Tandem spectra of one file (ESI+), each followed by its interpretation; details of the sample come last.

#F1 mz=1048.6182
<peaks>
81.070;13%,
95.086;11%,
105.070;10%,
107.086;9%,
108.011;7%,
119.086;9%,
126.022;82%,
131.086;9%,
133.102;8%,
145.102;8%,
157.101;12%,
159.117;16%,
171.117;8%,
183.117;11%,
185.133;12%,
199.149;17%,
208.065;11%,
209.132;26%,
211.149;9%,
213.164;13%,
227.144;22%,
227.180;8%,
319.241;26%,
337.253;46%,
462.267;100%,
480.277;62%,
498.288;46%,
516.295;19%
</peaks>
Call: The ion is C52H94N3O14S2+. This ion alone may not settle the call. Retention 382 s.
Peak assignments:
- 81.070 = C6H9+
- 95.086 = C7H11+
- 105.070 = C8H9+
- 107.086 = C8H11+
- 108.011 = C2H6NO2S+
- 119.086 = C9H11+
- 126.022 = C2H8NO3S+
- 131.086 = C10H11+
- 133.102 = C10H13+
- 145.102 = C11H13+
- 157.101 = C12H13+
- 159.117 = C12H15+
- 171.117 = C13H15+
- 183.117 = C14H15+
- 185.133 = C14H17+
- 199.149 = C15H19+
- 208.065 = C7H14NO4S+
- 211.149 = C16H19+
- 213.164 = C16H21+
- 227.144 = C16H19O+
- 227.180 = C17H23+
- 319.241 = C16H35N2O2S+
- 480.277 = C26H42NO5S+

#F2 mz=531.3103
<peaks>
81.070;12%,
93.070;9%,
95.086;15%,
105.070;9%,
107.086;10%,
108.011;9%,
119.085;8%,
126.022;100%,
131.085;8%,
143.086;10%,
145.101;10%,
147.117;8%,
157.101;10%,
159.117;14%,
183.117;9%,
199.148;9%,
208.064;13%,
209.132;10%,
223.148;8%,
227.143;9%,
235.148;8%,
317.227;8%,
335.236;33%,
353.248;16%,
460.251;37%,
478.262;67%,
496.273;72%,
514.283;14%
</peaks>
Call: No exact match. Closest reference: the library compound, CC(CCC(=O)O)C1CCC2C3C(O)CC4CC(NCCS(=O)(=O)O)CCC4(C)C3CCC12C ([M+NH4]+ 517.3306), shifted by +13.9793 (+O -H2). That gives C26H43NO7S ([M+NH4]+). Reads as CH2 oxidized to a carbonyl. The formula is firmer than the structure. Retention 383 s.
Peak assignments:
- 81.070 = C6H9+
- 93.070 = C7H9+
- 95.086 = C7H11+
- 105.070 = C8H9+
- 107.086 = C8H11+
- 108.011 = C2H6NO2S+
- 119.085 = C9H11+
- 126.022 = C2H8NO3S+
- 131.085 = C10H11+
- 143.086 = C11H11+
- 145.101 = C11H13+
- 147.117 = C11H15+
- 159.117 = C12H15+
- 199.148 = C15H19+
- 227.143 = C16H19O+
- 460.251 = C26H38NO4S+
- 478.262 = C26H40NO5S+
- 496.273 = C26H42NO6S+
- 514.283 = C26H44NO7S+

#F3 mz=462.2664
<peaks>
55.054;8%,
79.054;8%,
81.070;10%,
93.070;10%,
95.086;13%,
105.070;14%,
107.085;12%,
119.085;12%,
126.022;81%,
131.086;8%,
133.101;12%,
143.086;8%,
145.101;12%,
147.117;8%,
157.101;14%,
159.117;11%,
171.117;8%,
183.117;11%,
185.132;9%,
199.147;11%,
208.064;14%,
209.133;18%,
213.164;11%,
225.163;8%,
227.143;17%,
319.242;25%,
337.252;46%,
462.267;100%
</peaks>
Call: Level 3: related to the [M+H-2H2O]+ ion of (((7a,12b)-7,12-dihydroxy-24-oxocholan-24-yl)amino)ethanesulfonic acid, CC(CCC(=O)NCCS(=O)(=O)O)C1CCC2C3C(O)CC4CCCCC4(C)C3CC(O)C12C, with -H2 (-2.0157 Da). Ion formula C26H40NO4S+. The formula is firmer than the structure. Co-elutes with F1, which gives this ion as a fragment: possibly formed in the source. Retention 383 s.
Peak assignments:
- 55.054 = C4H7+
- 79.054 = C6H7+
- 81.070 = C6H9+
- 93.070 = C7H9+
- 95.086 = C7H11+
- 105.070 = C8H9+
- 107.085 = C8H11+
- 119.085 = C9H11+
- 126.022 = C2H8NO3S+
- 131.086 = C10H11+
- 133.101 = C10H13+
- 143.086 = C11H11+
- 145.101 = C11H13+
- 147.117 = C11H15+
- 157.101 = C12H13+
- 159.117 = C12H15+
- 171.117 = C13H15+
- 183.117 = C14H15+
- 185.132 = C14H17+
- 199.147 = C15H19+
- 208.064 = C7H14NO4S+
- 209.133 = C16H17+
- 213.164 = C16H21+
- 225.163 = C17H21+
- 227.143 = C16H19O+
- 319.242 = C24H31+
- 337.252 = C24H33O+
- 462.267 = C26H40NO4S+ precursor

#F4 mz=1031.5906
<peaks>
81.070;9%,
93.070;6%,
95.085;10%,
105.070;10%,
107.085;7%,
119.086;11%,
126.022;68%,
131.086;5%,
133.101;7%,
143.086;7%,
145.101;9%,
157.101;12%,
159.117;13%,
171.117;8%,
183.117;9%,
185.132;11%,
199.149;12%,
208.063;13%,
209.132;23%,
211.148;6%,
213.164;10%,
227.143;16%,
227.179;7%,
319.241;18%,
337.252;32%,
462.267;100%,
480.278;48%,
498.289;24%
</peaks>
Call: The ion is C52H91N2O14S2+. Class: Steroids and steroid derivatives. Retention 385 s.
Peak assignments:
- 81.070 = C6H9+
- 93.070 = C7H9+
- 95.085 = C7H11+
- 105.070 = C8H9+
- 107.085 = C8H11+
- 119.086 = C9H11+
- 126.022 = C2H8NO3S+
- 131.086 = C10H11+
- 133.101 = C10H13+
- 143.086 = C11H11+
- 145.101 = C11H13+
- 157.101 = C12H13+
- 159.117 = C12H15+
- 171.117 = C13H15+
- 183.117 = C14H15+
- 185.132 = C14H17+
- 199.149 = C15H19+
- 208.063 = C7H14NO4S+
- 211.148 = C16H19+
- 213.164 = C16H21+
- 227.143 = C16H19O+
- 227.179 = C17H23+
- 462.267 = C26H40NO4S+
- 480.278 = C26H42NO5S+
- 498.289 = C26H44NO6S+
Ranked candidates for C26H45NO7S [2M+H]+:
- Taurocholic acid, CC(CCC(=O)NCCS(=O)(=O)O)C1CCC2C3C(O)CC4CC(O)CCC4(C)C3CC(O)C12C (30%)
- something else (70%)

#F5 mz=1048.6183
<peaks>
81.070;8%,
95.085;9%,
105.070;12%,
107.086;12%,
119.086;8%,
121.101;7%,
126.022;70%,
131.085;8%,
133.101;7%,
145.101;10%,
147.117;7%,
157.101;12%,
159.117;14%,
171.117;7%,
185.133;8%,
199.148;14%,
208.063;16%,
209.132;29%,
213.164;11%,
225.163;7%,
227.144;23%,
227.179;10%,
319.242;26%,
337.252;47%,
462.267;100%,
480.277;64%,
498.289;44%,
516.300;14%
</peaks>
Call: The ion is C52H94N3O14S2+. This ion alone may not settle the call. Retention 385 s.
Peak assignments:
- 81.070 = C6H9+
- 95.085 = C7H11+
- 105.070 = C8H9+
- 107.086 = C8H11+
- 119.086 = C9H11+
- 121.101 = C9H13+
- 126.022 = C2H8NO3S+
- 131.085 = C10H11+
- 133.101 = C10H13+
- 145.101 = C11H13+
- 147.117 = C11H15+
- 157.101 = C12H13+
- 159.117 = C12H15+
- 171.117 = C13H15+
- 185.133 = C14H17+
- 199.148 = C15H19+
- 208.063 = C7H14NO4S+
- 213.164 = C16H21+
- 225.163 = C17H21+
- 227.144 = C16H19O+
- 227.179 = C17H23+
- 480.277 = C26H42NO5S+

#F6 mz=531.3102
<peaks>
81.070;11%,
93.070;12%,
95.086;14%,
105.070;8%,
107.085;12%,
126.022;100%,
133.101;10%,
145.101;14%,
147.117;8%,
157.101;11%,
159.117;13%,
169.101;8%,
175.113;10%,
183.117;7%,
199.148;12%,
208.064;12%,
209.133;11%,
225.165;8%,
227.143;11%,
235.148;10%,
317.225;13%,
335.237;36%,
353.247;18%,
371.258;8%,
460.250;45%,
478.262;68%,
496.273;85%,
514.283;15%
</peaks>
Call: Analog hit: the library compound | CC(CCC(=O)O)C1CCC2C3C(O)CC4CC(NCCS(=O)(=O)O)CCC4(C)C3CC(O)C12C | [M+NH4]+ | delta -2.0157 | -H2. That gives C26H43NO7S ([M+NH4]+). Most simply two fewer hydrogens (one more ring or double bond), position undetermined. The link is tentative. Retention 386 s.
Peak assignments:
- 81.070 = C6H9+
- 93.070 = C7H9+
- 95.086 = C7H11+
- 105.070 = C8H9+
- 107.085 = C8H11+
- 126.022 = C2H8NO3S+
- 133.101 = C10H13+
- 145.101 = C11H13+
- 147.117 = C11H15+
- 157.101 = C12H13+
- 159.117 = C12H15+
- 169.101 = C13H13+
- 183.117 = C14H15+
- 199.148 = C15H19+
- 225.165 = C17H21+
- 227.143 = C16H19O+
- 460.250 = C23H40O7S+•
- 478.262 = C26H40NO5S+
- 496.273 = C26H42NO6S+
- 514.283 = C26H44NO7S+

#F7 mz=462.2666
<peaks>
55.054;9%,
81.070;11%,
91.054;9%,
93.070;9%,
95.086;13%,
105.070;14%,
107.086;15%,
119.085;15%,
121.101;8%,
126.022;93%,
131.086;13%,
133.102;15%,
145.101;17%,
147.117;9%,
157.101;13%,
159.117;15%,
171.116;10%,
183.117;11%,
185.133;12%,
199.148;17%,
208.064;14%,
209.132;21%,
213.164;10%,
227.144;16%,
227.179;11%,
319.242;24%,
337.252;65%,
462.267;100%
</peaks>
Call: Level 3: related to the [M+H-2H2O]+ ion of (((7a,12b)-7,12-dihydroxy-24-oxocholan-24-yl)amino)ethanesulfonic acid, CC(CCC(=O)NCCS(=O)(=O)O)C1CCC2C3C(O)CC4CCCCC4(C)C3CC(O)C12C, with -H2 (-2.0157 Da). That gives C26H40NO4S+. The scaffold is a hypothesis. Co-elutes with F4, which gives this ion as a fragment: possibly formed in the source. Retention 387 s.
Peak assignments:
- 55.054 = C4H7+
- 81.070 = C6H9+
- 91.054 = C7H7+
- 93.070 = C7H9+
- 95.086 = C7H11+
- 105.070 = C8H9+
- 107.086 = C8H11+
- 119.085 = C9H11+
- 121.101 = C9H13+
- 126.022 = C2H8NO3S+
- 131.086 = C10H11+
- 133.102 = C10H13+
- 145.101 = C11H13+
- 147.117 = C11H15+
- 157.101 = C12H13+
- 159.117 = C12H15+
- 171.116 = C13H15+
- 183.117 = C14H15+
- 185.133 = C14H17+
- 199.148 = C15H19+
- 208.064 = C7H14NO4S+
- 209.132 = C16H17+
- 213.164 = C16H21+
- 227.179 = C17H23+
- 319.242 = C24H31+
- 337.252 = C24H33O+
- 462.267 = C26H40NO4S+ precursor

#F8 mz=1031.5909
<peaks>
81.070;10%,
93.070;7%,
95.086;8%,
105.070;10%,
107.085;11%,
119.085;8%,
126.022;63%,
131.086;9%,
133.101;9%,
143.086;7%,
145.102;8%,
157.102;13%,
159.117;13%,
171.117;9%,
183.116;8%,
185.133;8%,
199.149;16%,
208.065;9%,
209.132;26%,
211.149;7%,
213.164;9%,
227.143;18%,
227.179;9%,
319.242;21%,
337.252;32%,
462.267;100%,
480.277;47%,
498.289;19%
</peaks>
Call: The ion is C52H91N2O14S2+. Class: Steroids and steroid derivatives. Retention 389 s.
Peak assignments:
- 81.070 = C6H9+
- 93.070 = C7H9+
- 95.086 = C7H11+
- 105.070 = C8H9+
- 107.085 = C8H11+
- 119.085 = C9H11+
- 126.022 = C2H8NO3S+
- 131.086 = C10H11+
- 133.101 = C10H13+
- 143.086 = C11H11+
- 145.102 = C11H13+
- 157.102 = C12H13+
- 159.117 = C12H15+
- 171.117 = C13H15+
- 183.116 = C14H15+
- 185.133 = C14H17+
- 199.149 = C15H19+
- 208.065 = C7H14NO4S+
- 211.149 = C16H19+
- 213.164 = C16H21+
- 227.143 = C16H19O+
- 227.179 = C17H23+
- 462.267 = C26H40NO4S+
- 480.277 = C26H42NO5S+
- 498.289 = C26H44NO6S+
Ranked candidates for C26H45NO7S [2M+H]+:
- taurohyocholic acid, CC(CCC(=O)NCCS(=O)(=O)O)C1CCC2C3C(O)C(O)C4CC(O)CCC4(C)C3CCC12C (30%)
- something else (70%)

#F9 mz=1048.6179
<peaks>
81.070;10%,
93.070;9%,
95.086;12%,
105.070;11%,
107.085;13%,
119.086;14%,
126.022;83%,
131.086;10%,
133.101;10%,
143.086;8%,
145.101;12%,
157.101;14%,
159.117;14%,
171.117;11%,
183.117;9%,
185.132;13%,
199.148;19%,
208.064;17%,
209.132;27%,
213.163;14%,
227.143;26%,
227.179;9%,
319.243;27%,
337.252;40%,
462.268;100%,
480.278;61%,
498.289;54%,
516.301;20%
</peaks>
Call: The ion is C52H94N3O14S2+. This ion alone may not settle the call. Retention 389 s.
Peak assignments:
- 81.070 = C6H9+
- 93.070 = C7H9+
- 95.086 = C7H11+
- 105.070 = C8H9+
- 107.085 = C8H11+
- 119.086 = C9H11+
- 126.022 = C2H8NO3S+
- 131.086 = C10H11+
- 133.101 = C10H13+
- 143.086 = C11H11+
- 145.101 = C11H13+
- 157.101 = C12H13+
- 159.117 = C12H15+
- 171.117 = C13H15+
- 183.117 = C14H15+
- 185.132 = C14H17+
- 199.148 = C15H19+
- 208.064 = C7H14NO4S+
- 213.163 = C16H21+
- 227.143 = C16H19O+
- 227.179 = C17H23+
- 319.243 = C24H31+
- 462.268 = C26H40NO4S+
- 480.278 = C26H42NO5S+

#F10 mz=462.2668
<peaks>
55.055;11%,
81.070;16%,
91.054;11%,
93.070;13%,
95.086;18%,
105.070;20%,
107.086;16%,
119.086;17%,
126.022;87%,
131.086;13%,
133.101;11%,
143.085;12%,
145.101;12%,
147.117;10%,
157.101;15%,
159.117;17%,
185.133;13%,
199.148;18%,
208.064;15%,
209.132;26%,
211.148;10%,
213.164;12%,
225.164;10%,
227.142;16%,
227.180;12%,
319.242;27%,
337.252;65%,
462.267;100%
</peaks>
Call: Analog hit: (((7a,12b)-7,12-dihydroxy-24-oxocholan-24-yl)amino)ethanesulfonic acid | CC(CCC(=O)NCCS(=O)(=O)O)C1CCC2C3C(O)CC4CCCCC4(C)C3CC(O)C12C | [M+H-2H2O]+ | delta -2.0157 | -H2. Ion formula C26H40NO4S+. Treat the relationship as a lead only. May be an in-source fragment of F8. Retention 391 s.
Peak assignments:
- 55.055 = C4H7+
- 81.070 = C6H9+
- 91.054 = C7H7+
- 93.070 = C7H9+
- 95.086 = C7H11+
- 105.070 = C8H9+
- 107.086 = C8H11+
- 119.086 = C9H11+
- 126.022 = C2H8NO3S+
- 131.086 = C10H11+
- 133.101 = C10H13+
- 143.085 = C11H11+
- 145.101 = C11H13+
- 147.117 = C11H15+
- 157.101 = C12H13+
- 159.117 = C12H15+
- 185.133 = C14H17+
- 199.148 = C15H19+
- 208.064 = C7H14NO4S+
- 209.132 = C16H17+
- 211.148 = C16H19+
- 213.164 = C16H21+
- 225.164 = C17H21+
- 227.142 = C16H19O+
- 227.180 = C17H23+
- 319.242 = C24H31+
- 337.252 = C24H33O+
- 462.267 = C26H40NO4S+ precursor

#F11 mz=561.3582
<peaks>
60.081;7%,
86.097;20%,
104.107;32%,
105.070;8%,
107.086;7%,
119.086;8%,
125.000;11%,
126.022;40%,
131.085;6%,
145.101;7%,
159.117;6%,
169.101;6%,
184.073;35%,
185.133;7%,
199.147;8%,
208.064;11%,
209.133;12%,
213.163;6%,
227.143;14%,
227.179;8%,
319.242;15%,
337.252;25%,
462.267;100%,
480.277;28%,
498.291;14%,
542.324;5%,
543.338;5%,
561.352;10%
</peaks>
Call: Ion C28H53N2O7S+; neutral C28H49NO7S, RDBE 5; structure open. Retention 392 s.
Peak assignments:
- 60.081 = C3H10N+
- 86.097 = C5H12N+
- 104.107 = C5H14NO+
- 105.070 = C8H9+
- 107.086 = C8H11+
- 119.086 = C9H11+
- 126.022 = C2H8NO3S+
- 131.085 = C10H11+
- 145.101 = C11H13+
- 159.117 = C12H15+
- 169.101 = C13H13+
- 184.073 = C9H12O4+•
- 185.133 = C14H17+
- 199.147 = C15H19+
- 208.064 = C7H14NO4S+
- 209.133 = C16H17+
- 227.143 = C16H19O+
- 227.179 = C17H23+
- 319.242 = C16H35N2O2S+
- 337.252 = C16H37N2O3S+
- 462.267 = C26H40NO4S+
- 480.277 = C26H42NO5S+
- 561.352 = C28H53N2O7S+ precursor

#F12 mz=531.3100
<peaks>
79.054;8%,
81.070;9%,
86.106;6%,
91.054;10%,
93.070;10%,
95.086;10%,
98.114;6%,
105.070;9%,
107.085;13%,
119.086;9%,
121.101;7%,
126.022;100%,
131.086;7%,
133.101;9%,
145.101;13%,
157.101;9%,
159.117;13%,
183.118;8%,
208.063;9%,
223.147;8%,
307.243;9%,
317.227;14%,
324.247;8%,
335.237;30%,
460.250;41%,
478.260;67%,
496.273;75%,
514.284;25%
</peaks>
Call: C26H47N2O7S+; most likely C26H43NO7S as [M+NH4]+. No structure assigned. Class: Steroids and steroid derivatives. Retention 392 s.
Peak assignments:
- 79.054 = C6H7+
- 81.070 = C6H9+
- 91.054 = C7H7+
- 93.070 = C7H9+
- 95.086 = C7H11+
- 105.070 = C8H9+
- 107.085 = C8H11+
- 119.086 = C9H11+
- 121.101 = C9H13+
- 126.022 = C2H8NO3S+
- 131.086 = C10H11+
- 133.101 = C10H13+
- 145.101 = C11H13+
- 157.101 = C12H13+
- 159.117 = C12H15+
- 208.063 = C7H14NO4S+
- 307.243 = C23H31+
- 317.227 = C24H29+
- 460.250 = C26H38NO4S+
- 496.273 = C26H42NO6S+
- 514.284 = C26H44NO7S+
Ranked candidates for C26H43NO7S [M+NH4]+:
- 7-oxo-taurodeoxycholate, CC(CCC(=O)NCCS(=O)(=O)O)C1CCC2C3C(=O)CC4CC(O)CCC4(C)C3CC(O)C12C (17%)
- CC(CCC(=O)NCCS(=O)(=O)O)C1CCC2C3C(=O)C(O)C4CC(O)CCC4(C)C3CCC12C (in silico) (9%)
- something else (74%)

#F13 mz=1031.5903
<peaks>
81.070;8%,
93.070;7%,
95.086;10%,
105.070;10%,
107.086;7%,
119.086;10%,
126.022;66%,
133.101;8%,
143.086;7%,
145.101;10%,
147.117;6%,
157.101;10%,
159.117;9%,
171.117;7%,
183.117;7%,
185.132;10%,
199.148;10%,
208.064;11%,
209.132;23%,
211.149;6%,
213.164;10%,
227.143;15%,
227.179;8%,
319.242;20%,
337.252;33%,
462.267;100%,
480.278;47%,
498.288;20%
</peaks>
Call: The ion is C52H91N2O14S2+. Class: Steroids and steroid derivatives. Retention 393 s.
Peak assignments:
- 81.070 = C6H9+
- 93.070 = C7H9+
- 95.086 = C7H11+
- 105.070 = C8H9+
- 107.086 = C8H11+
- 119.086 = C9H11+
- 126.022 = C2H8NO3S+
- 133.101 = C10H13+
- 143.086 = C11H11+
- 145.101 = C11H13+
- 147.117 = C11H15+
- 157.101 = C12H13+
- 159.117 = C12H15+
- 171.117 = C13H15+
- 183.117 = C14H15+
- 185.132 = C14H17+
- 199.148 = C15H19+
- 208.064 = C7H14NO4S+
- 211.149 = C16H19+
- 213.164 = C16H21+
- 227.143 = C16H19O+
- 227.179 = C17H23+
- 462.267 = C26H40NO4S+
- 480.278 = C26H42NO5S+
- 498.288 = C26H44NO6S+
Ranked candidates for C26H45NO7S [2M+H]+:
- Taurocholic acid, CC(CCC(=O)NCCS(=O)(=O)O)C1CCC2C3C(O)CC4CC(O)CCC4(C)C3CC(O)C12C (30%)
- something else (70%)

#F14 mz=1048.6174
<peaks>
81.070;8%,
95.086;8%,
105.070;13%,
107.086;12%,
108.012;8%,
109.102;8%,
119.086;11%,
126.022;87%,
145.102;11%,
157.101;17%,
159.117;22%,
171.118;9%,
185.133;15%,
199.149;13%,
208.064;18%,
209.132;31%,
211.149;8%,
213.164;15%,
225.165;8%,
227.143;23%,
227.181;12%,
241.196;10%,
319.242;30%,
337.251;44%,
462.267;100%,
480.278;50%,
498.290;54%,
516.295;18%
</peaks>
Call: The ion is C52H94N3O14S2+. This ion alone may not settle the call. Retention 393 s.
Peak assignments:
- 81.070 = C6H9+
- 95.086 = C7H11+
- 105.070 = C8H9+
- 107.086 = C8H11+
- 108.012 = C2H6NO2S+
- 109.102 = C8H13+
- 119.086 = C9H11+
- 126.022 = C2H8NO3S+
- 145.102 = C11H13+
- 157.101 = C12H13+
- 159.117 = C12H15+
- 171.118 = C13H15+
- 185.133 = C14H17+
- 199.149 = C15H19+
- 208.064 = C7H14NO4S+
- 211.149 = C16H19+
- 213.164 = C16H21+
- 225.165 = C17H21+
- 227.143 = C16H19O+
- 241.196 = C18H25+
- 480.278 = C26H42NO5S+

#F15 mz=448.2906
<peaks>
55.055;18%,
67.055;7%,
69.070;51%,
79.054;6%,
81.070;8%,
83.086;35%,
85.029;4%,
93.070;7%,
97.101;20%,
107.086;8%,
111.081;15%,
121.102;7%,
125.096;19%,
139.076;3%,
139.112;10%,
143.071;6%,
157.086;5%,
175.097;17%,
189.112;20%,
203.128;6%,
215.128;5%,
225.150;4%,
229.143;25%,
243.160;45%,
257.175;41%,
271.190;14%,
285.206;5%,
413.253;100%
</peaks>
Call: C22H42NO8+; most likely C22H38O8 as [M+NH4]+. No structure assigned. Class: Fatty Acyls. Retention 394 s.
Peak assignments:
- 55.055 = C4H7+
- 67.055 = C5H7+
- 69.070 = C5H9+
- 79.054 = C6H7+
- 81.070 = C6H9+
- 83.086 = C6H11+
- 93.070 = C7H9+
- 97.101 = C7H13+
- 107.086 = C8H11+
- 111.081 = C7H11O+
- 121.102 = C9H13+
- 125.096 = C8H13O+
- 139.112 = C9H15O+
- 143.071 = C7H11O3+
- 157.086 = C8H13O3+
- 175.097 = C8H15O4+
- 189.112 = C9H17O4+
- 203.128 = C10H19O4+
- 215.128 = C11H19O4+
- 229.143 = C12H21O4+
- 243.160 = C13H23O4+
- 257.175 = C14H25O4+
- 271.190 = C15H27O4+
- 285.206 = C16H29O4+
- 413.253 = C22H37O7+
Ranked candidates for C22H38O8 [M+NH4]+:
- CC(C)(COC(=O)CCCCCCCC(=O)O)COC(=O)CCCCCCC(=O)O (in silico) (12%)
- 9-[4-(8-carboxyoctanoyloxy)butoxy]-9-oxononanoic acid, O=C(O)CCCCCCCC(=O)OCCCCOC(=O)CCCCCCCC(=O)O (4%)
- something else (84%)

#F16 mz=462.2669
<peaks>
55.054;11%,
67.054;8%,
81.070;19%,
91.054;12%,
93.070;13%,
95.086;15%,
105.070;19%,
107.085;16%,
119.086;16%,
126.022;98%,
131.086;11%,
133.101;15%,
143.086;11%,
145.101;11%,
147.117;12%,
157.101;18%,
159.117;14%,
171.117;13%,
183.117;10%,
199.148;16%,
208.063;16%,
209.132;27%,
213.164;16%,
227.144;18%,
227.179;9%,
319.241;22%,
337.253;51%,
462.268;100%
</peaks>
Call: Level 3: related to the [M+H-2H2O]+ ion of Taurocholic acid, CC(CCC(=O)NCCS(=O)(=O)O)C1CCC2C3C(O)CC4CC(O)CCC4(C)C3CC(O)C12C, with -H2O (-18.0106 Da). That gives C26H40NO4S+. The link is tentative. May be an in-source fragment of F11. Retention 395 s.
Peak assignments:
- 55.054 = C4H7+
- 67.054 = C5H7+
- 81.070 = C6H9+
- 91.054 = C7H7+
- 93.070 = C7H9+
- 95.086 = C7H11+
- 105.070 = C8H9+
- 107.085 = C8H11+
- 119.086 = C9H11+
- 126.022 = C2H8NO3S+
- 131.086 = C10H11+
- 133.101 = C10H13+
- 143.086 = C11H11+
- 145.101 = C11H13+
- 147.117 = C11H15+
- 157.101 = C12H13+
- 159.117 = C12H15+
- 171.117 = C13H15+
- 183.117 = C14H15+
- 199.148 = C15H19+
- 208.063 = C7H14NO4S+
- 209.132 = C16H17+
- 213.164 = C16H21+
- 227.179 = C17H23+
- 319.241 = C24H31+
- 337.253 = C24H33O+
- 462.268 = C26H40NO4S+ precursor

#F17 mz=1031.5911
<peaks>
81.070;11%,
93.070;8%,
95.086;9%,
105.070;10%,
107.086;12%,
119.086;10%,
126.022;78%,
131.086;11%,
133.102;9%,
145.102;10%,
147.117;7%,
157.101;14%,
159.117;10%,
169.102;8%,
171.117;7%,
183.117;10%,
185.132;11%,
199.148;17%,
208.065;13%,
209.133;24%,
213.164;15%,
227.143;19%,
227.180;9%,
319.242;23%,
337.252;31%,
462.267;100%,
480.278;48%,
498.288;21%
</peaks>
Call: The ion is C52H91N2O14S2+. Class: Steroids and steroid derivatives. Retention 397 s.
Peak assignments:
- 81.070 = C6H9+
- 93.070 = C7H9+
- 95.086 = C7H11+
- 105.070 = C8H9+
- 107.086 = C8H11+
- 119.086 = C9H11+
- 126.022 = C2H8NO3S+
- 131.086 = C10H11+
- 133.102 = C10H13+
- 145.102 = C11H13+
- 147.117 = C11H15+
- 157.101 = C12H13+
- 159.117 = C12H15+
- 169.102 = C13H13+
- 171.117 = C13H15+
- 183.117 = C14H15+
- 185.132 = C14H17+
- 199.148 = C15H19+
- 208.065 = C7H14NO4S+
- 213.164 = C16H21+
- 227.143 = C16H19O+
- 227.180 = C17H23+
- 462.267 = C26H40NO4S+
- 480.278 = C26H42NO5S+
- 498.288 = C26H44NO6S+
Ranked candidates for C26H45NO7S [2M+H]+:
- taurohyocholic acid, CC(CCC(=O)NCCS(=O)(=O)O)C1CCC2C3C(O)C(O)C4CC(O)CCC4(C)C3CCC12C (30%)
- something else (70%)

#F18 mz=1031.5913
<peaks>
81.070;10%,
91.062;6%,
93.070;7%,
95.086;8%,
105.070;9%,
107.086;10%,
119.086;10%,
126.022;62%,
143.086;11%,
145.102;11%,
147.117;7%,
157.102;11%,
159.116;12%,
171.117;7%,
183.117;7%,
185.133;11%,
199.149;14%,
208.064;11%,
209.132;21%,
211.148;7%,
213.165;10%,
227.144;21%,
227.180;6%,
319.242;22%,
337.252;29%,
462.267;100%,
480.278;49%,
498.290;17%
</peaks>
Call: The ion is C52H91N2O14S2+. Class: Steroids and steroid derivatives. Retention 401 s.
Peak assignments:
- 81.070 = C6H9+
- 93.070 = C7H9+
- 95.086 = C7H11+
- 105.070 = C8H9+
- 107.086 = C8H11+
- 119.086 = C9H11+
- 126.022 = C2H8NO3S+
- 143.086 = C11H11+
- 145.102 = C11H13+
- 147.117 = C11H15+
- 157.102 = C12H13+
- 159.116 = C12H15+
- 171.117 = C13H15+
- 183.117 = C14H15+
- 185.133 = C14H17+
- 199.149 = C15H19+
- 208.064 = C7H14NO4S+
- 211.148 = C16H19+
- 213.165 = C16H21+
- 227.144 = C16H19O+
- 227.180 = C17H23+
- 462.267 = C26H40NO4S+
- 480.278 = C26H42NO5S+
Ranked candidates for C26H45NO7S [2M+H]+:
- taurohyocholic acid, CC(CCC(=O)NCCS(=O)(=O)O)C1CCC2C3C(O)C(O)C4CC(O)CCC4(C)C3CCC12C (30%)
- something else (70%)

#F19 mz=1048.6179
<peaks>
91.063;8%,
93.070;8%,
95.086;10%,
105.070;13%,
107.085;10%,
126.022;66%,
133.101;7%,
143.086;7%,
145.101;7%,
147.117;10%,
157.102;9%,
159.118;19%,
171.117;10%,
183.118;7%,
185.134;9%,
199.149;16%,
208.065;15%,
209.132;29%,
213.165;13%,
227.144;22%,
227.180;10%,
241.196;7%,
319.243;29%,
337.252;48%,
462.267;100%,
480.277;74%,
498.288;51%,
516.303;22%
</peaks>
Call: The ion is C52H94N3O14S2+. This ion alone may not settle the call. Retention 401 s.
Peak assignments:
- 93.070 = C7H9+
- 95.086 = C7H11+
- 105.070 = C8H9+
- 107.085 = C8H11+
- 126.022 = C2H8NO3S+
- 133.101 = C10H13+
- 143.086 = C11H11+
- 145.101 = C11H13+
- 147.117 = C11H15+
- 157.102 = C12H13+
- 159.118 = C12H15+
- 171.117 = C13H15+
- 199.149 = C15H19+
- 208.065 = C7H14NO4S+
- 213.165 = C16H21+
- 227.144 = C16H19O+
- 227.180 = C17H23+
- 241.196 = C18H25+
- 498.288 = C26H44NO6S+

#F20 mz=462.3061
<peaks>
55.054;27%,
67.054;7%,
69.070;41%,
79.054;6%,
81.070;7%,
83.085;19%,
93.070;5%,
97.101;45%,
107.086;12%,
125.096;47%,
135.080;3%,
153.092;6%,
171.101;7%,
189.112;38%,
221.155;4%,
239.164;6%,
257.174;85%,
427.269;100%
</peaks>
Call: C23H44NO8+; most likely C23H40O8 as [M+NH4]+. No structure assigned. Retention 403 s.
Peak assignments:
- 55.054 = C4H7+
- 67.054 = C5H7+
- 69.070 = C5H9+
- 79.054 = C6H7+
- 81.070 = C6H9+
- 83.085 = C6H11+
- 93.070 = C7H9+
- 97.101 = C7H13+
- 107.086 = C8H11+
- 125.096 = C8H13O+
- 153.092 = C9H13O2+
- 171.101 = C9H15O3+
- 189.112 = C9H17O4+
- 239.164 = C14H23O3+
- 257.174 = C14H25O4+
- 427.269 = C23H39O7+
Ranked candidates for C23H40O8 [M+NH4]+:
- CC(C)(COC(=O)CCCCCCCC(=O)O)COC(=O)CCCCCCCC(=O)O (in silico) (13%)
- O=C(O)CCCCCCCC(=O)OCCCCCOC(=O)CCCCCCCC(=O)O (in silico) (3%)
- something else (84%)

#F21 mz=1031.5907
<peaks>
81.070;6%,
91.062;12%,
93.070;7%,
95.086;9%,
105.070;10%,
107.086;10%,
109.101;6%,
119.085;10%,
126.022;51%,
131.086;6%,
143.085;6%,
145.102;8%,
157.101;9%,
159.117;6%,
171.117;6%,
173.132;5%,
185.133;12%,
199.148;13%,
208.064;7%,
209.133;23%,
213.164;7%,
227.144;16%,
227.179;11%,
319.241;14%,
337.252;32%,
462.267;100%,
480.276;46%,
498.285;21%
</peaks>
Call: The ion is C52H91N2O14S2+. Class: Steroids and steroid derivatives. Retention 404 s.
Peak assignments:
- 81.070 = C6H9+
- 93.070 = C7H9+
- 95.086 = C7H11+
- 105.070 = C8H9+
- 107.086 = C8H11+
- 109.101 = C8H13+
- 119.085 = C9H11+
- 126.022 = C2H8NO3S+
- 131.086 = C10H11+
- 143.085 = C11H11+
- 145.102 = C11H13+
- 157.101 = C12H13+
- 159.117 = C12H15+
- 171.117 = C13H15+
- 173.132 = C13H17+
- 185.133 = C14H17+
- 199.148 = C15H19+
- 208.064 = C7H14NO4S+
- 209.133 = C16H17+
- 213.164 = C16H21+
- 227.179 = C17H23+
- 462.267 = C26H40NO4S+
Ranked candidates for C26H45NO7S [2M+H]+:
- Taurocholic acid, CC(CCC(=O)NCCS(=O)(=O)O)C1CCC2C3C(O)CC4CC(O)CCC4(C)C3CC(O)C12C (30%)
- something else (70%)

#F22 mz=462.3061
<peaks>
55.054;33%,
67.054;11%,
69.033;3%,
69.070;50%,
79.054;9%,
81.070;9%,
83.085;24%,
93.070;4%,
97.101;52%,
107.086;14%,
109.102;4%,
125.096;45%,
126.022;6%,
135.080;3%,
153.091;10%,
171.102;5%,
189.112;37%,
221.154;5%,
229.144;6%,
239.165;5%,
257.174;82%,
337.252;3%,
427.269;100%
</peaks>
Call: C23H44NO8+; most likely C23H40O8 as [M+NH4]+. No structure assigned. Retention 406 s.
Peak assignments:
- 55.054 = C4H7+
- 67.054 = C5H7+
- 69.070 = C5H9+
- 79.054 = C6H7+
- 81.070 = C6H9+
- 83.085 = C6H11+
- 93.070 = C7H9+
- 97.101 = C7H13+
- 107.086 = C8H11+
- 109.102 = C8H13+
- 125.096 = C8H13O+
- 153.091 = C9H13O2+
- 171.102 = C9H15O3+
- 189.112 = C9H17O4+
- 221.154 = C14H21O2+
- 229.144 = C12H21O4+
- 239.165 = C14H23O3+
- 257.174 = C14H25O4+
- 427.269 = C23H39O7+
Ranked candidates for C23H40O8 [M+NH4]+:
- CC(C)(COC(=O)CCCCCCCC(=O)O)COC(=O)CCCCCCCC(=O)O (in silico) (13%)
- O=C(O)CCCCCCCC(=O)OCCCCCOC(=O)CCCCCCCC(=O)O (in silico) (3%)
- something else (84%)

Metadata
Species: Mus musculus
Acquired on: Q Exactive
Preparation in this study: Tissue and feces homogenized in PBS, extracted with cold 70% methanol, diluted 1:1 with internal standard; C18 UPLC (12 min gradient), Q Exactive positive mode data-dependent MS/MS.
Material: blood serum
Extract: 70% methanol
Title: BAAT knockout mouse metabolome
Tags: Mouse, bile acid, BAAT
